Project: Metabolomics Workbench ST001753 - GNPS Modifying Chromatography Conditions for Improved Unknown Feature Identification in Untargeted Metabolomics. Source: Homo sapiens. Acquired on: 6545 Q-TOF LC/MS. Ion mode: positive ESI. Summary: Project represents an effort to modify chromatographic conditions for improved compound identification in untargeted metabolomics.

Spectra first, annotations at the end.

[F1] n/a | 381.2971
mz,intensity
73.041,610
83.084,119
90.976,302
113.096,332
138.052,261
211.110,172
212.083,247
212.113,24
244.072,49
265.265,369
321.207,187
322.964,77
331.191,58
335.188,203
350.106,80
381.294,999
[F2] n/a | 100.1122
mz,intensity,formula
41.039,137,
42.034,52,C2H4N+ (C4H10 lost)
44.050,999,C2H6N+ (C4H8 lost)
55.054,739,C4H7+ (C2H7N lost)
55.083,36,
55.934,91,
58.029,855,
69.034,116,
70.066,54,C4H8N+ (C2H6 lost)
71.930,313,
72.080,339,C4H10N+ (C2H4 lost)
72.938,454,
80.049,73,
83.085,53,C6H11+ (NH3 lost)
98.060,129,
100.111,327,C6H14N+ precursor
[F3] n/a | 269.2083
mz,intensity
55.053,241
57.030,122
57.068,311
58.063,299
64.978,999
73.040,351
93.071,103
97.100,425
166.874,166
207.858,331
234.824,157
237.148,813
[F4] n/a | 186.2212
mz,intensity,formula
41.039,158,C3H5+
44.050,32,C2H6N+
55.934,22,
56.965,20,
57.070,338,C4H9+
72.078,21,
74.097,290,C4H12N+
128.141,28,
130.159,545,C8H20N+ (C4H8 lost)
186.221,999,C12H28N+ precursor
[F5] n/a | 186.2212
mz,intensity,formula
41.039,242,C3H5+
44.049,23,
57.070,280,C4H9+
74.097,297,C4H12N+
86.095,33,
125.903,20,
130.136,19,
130.159,602,C8H20N+ (C4H8 lost)
186.221,999,C12H28N+ precursor
[F6] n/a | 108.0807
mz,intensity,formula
41.039,34,C3H5+ (C4H5N lost)
42.035,12,C2H4N+ (C5H6 lost)
53.038,42,C4H5+ (C3H5N lost)
54.034,46,C3H4N+ (C4H6 lost)
54.041,34,
65.038,187,C5H5+ (C2H5N lost)
66.046,39,
67.053,108,C5H7+ (C2H3N lost)
77.915,7,
79.054,96,C6H7+ (CH3N lost)
80.044,11,
81.057,74,
91.053,50,C7H7+ (NH3 lost)
92.049,160,C6H6N+ (CH4 lost)
93.059,43,
108.080,999,C7H10N+ precursor
[F7] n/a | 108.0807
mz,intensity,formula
41.038,195,C3H5+ (C4H5N lost)
42.033,75,C2H4N+ (C5H6 lost)
65.039,150,C5H5+ (C2H5N lost)
67.055,181,C5H7+ (C2H3N lost)
80.049,53,C5H6N+ (C2H4 lost)
81.046,10,
91.040,42,
92.048,31,
93.056,65,C6H7N+•
106.064,40,
108.080,999,C7H10N+ precursor
[F8] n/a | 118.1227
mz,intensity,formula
44.050,999,C2H6N+ (C4H10O lost)
45.034,440,C2H5O+ (C4H11N lost)
46.066,172,C2H8N+ (C4H8O lost)
58.065,232,C3H8N+ (C3H8O lost)
59.073,134,
68.934,33,
72.081,788,C4H10N+ (C2H6O lost)
72.938,69,
73.938,45,
74.096,201,C4H12N+ (C2H4O lost)
100.112,509,C6H14N+ (H2O lost)
118.122,212,C6H16NO+ precursor
[F9] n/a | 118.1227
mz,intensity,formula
42.034,47,
44.050,999,C2H6N+ (C4H10O lost)
45.034,566,C2H5O+ (C4H11N lost)
46.065,66,C2H8N+ (C4H8O lost)
57.070,38,
58.066,202,C3H8N+ (C3H8O lost)
59.073,266,
72.081,943,C4H10N+ (C2H6O lost)
74.097,342,C4H12N+ (C2H4O lost)
100.112,669,C6H14N+ (H2O lost)
118.123,368,C6H16NO+ precursor
[F10] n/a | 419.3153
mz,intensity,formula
43.054,247,C3H7+
57.070,490,C4H9+
69.070,103,
71.086,999,C5H11+
85.101,562,C6H13+
96.087,82,
120.874,82,
149.023,897,C8H5O3+
158.958,52,
167.035,39,
189.154,107,
247.148,86,
300.257,37,
305.908,47,
310.017,76,
354.823,31,
368.797,67,
389.725,112,
[F11] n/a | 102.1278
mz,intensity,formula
41.039,61,C3H5+ (C3H11N lost)
44.050,88,C2H6N+ (C4H10 lost)
46.065,353,C2H8N+ (C4H8 lost)
57.070,57,C4H9+ (C2H7N lost)
58.065,999,C3H8N+ (C3H8 lost)
72.081,229,C4H10N+ (C2H6 lost)
73.936,60,
74.097,501,C4H12N+ (C2H4 lost)
102.127,495,C6H16N+ precursor
[F12] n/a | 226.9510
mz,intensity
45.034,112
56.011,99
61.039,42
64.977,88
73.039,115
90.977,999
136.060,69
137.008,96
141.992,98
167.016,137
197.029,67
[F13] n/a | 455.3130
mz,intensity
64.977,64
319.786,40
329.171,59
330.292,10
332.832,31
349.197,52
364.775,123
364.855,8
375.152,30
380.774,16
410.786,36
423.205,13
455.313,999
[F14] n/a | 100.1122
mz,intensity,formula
41.039,108,C3H5+ (C3H9N lost)
43.054,37,
44.050,999,C2H6N+ (C4H8 lost)
55.055,725,C4H7+ (C2H7N lost)
58.029,233,
69.034,65,
71.929,258,
71.949,59,
72.080,220,C4H10N+ (C2H4 lost)
72.937,125,
82.064,33,
83.086,99,C6H11+ (NH3 lost)
98.059,46,
100.111,167,C6H14N+ precursor
[F15] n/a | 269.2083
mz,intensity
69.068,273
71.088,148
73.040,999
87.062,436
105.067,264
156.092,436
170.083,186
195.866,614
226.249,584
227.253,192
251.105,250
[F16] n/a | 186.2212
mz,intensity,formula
41.039,150,C3H5+
55.053,15,
57.070,282,C4H9+
74.097,225,C4H12N+
128.142,99,
130.159,386,C8H20N+ (C4H8 lost)
171.114,34,
186.220,999,C12H28N+ precursor
[F17] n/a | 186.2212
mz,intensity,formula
41.039,137,C3H5+
57.070,250,C4H9+
74.097,265,C4H12N+
86.097,14,
112.956,28,
130.159,429,C8H20N+ (C4H8 lost)
131.157,24,
186.221,999,C12H28N+ precursor
[F18] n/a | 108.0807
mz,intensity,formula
41.039,71,C3H5+ (C4H5N lost)
42.033,11,C2H4N+ (C5H6 lost)
55.040,14,
65.038,178,C5H5+ (C2H5N lost)
66.023,21,
67.054,102,C5H7+ (C2H3N lost)
77.040,41,
80.051,47,
81.057,13,
81.068,15,
82.052,16,
92.049,68,C6H6N+ (CH4 lost)
93.056,131,
108.080,999,C7H10N+ precursor

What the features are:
F1 (381.2971): Unassigned.
F2 (100.1122): Likely formula C6H13N ([M+H]+, ion C6H14N+).
Structure candidates for C6H13N [M+H]+, most likely first: CC1CCCCN1, p=0.13 | Cyclohexylamine, NC1CCCCC1, p=0.06 | 2,5-dimethylpyrrolidine, CC1CCC(C)N1, p=0.03 | other, p=0.78
F3 (269.2083): Unknown.
F4 (186.2212): The ion is C12H28N+. Class: Organonitrogen compounds. Confidence 1.00.
F5 (186.2212): The ion is C12H28N+. Class: Organonitrogen compounds. Confidence 1.00.
F6 (108.0807): The ion is C7H10N+. Confidence 1.00.
F7 (108.0807): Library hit: 2,6-Dimethylpyridine; C7H9N; [M+H]+; Cc1cccc(C)n1. Regioisomers cannot be ruled out by MS2.
F8 (118.1227): [M+H]+ of N,N-Diethylethanolamine (C6H15NO); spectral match. CCN(CC)CCO No standard was run, so an isomer is possible.
F9 (118.1227): C6H15NO, seen as [M+H]+. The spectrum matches N,N-Diethylethanolamine, CCN(CC)CCO (MSI level 2).
F10 (419.3153): Putatively Bis(3,5,5-trimethylhexyl) phthalate (C26H42O4, [M+H]+): c1ccc(C(=O)OCCC(C)CC(C)(C)C)c(C(=O)OCCC(C)CC(C)(C)C)c1 The isomer Maxacalcitol (C=C1C(=CC=C2CCCC3(C)C2CCC3C(C)OCCC(C)(C)O)CC(O)CC1O) fits about as well.
F11 (102.1278): The ion is C6H16N+. Class: Organonitrogen compounds. Confidence 1.00.
F12 (226.9510): No annotation.
F13 (455.3130): Unknown.
F14 (100.1122): Likely formula C6H13N ([M+H]+, ion C6H14N+). Confidence 0.97.
Structure candidates for C6H13N [M+H]+, most likely first: CC1CCCCN1, p=0.13 | Cyclohexylamine, NC1CCCCC1, p=0.06 | 2,5-dimethylpyrrolidine, CC1CCC(C)N1, p=0.03 | other, p=0.78
F15 (269.2083): Not annotated.
F16 (186.2212): The ion is C12H28N+. Confidence 1.00.
F17 (186.2212): The ion is C12H28N+.
F18 (108.0807): 2,6-Dimethylpyridine, C7H9N, [M+H]+, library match (level 2). SMILES c1ccc(C)nc1C
